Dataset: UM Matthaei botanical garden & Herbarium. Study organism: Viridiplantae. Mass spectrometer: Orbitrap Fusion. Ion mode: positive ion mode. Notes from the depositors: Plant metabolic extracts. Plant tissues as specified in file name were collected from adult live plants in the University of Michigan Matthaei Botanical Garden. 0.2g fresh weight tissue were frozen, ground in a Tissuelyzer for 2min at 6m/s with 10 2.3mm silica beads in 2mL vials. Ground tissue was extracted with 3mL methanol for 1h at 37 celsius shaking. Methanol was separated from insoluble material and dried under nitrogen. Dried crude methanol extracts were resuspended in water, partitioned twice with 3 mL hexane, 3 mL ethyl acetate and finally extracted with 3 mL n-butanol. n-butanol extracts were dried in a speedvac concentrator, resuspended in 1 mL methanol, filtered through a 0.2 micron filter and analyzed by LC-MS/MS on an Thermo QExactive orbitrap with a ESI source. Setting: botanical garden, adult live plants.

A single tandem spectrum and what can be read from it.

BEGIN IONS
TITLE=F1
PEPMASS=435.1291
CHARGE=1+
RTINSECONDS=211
269.0810 100 C16H13O4+
293.0811 71 C18H13O4+
323.0919 55 C19H15O5+
389.1228 55 C20H21O8+ loss of CH2O2
297.0753 51 C17H13O5+
239.0703 50 C15H11O3+
107.0497 36 C7H7O+
353.1015 28 C20H17O6+ loss of CH6O4
335.0902 24
371.1129 19 C20H19O7+ loss of CH2O2 + H2O
321.0746 14
335.9594 13
223.0759 9 C15H11O2+
241.0860 9 C15H13O3+
351.0889 9 C20H15O6+ loss of CH8O4
335.9213 9
287.0904 9
267.0649 8 C16H11O4+
251.0698 8
135.0442 7 C8H7O2+
426.3574 7
103.0390 6 C4H7O3+
265.0868 6 C17H13O3+
362.7892 5
293.8923 5
336.0135 5
END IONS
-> Ion C21H23O10+, likely [M+H]+ of C21H22O10; structure open.
Structure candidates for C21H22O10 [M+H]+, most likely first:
- O=C1c2ccc(O)c(C3OC(CO)C(O)C(O)C3O)c2OC1(O)Cc1ccc(O)cc1, p=0.34
- Cc1cc(O)c2c(c1)C(O)(C1OC(CO)C(O)C(O)C1O)c1cc(O)cc(O)c1C2=O, p=0.04
- other, p=0.62
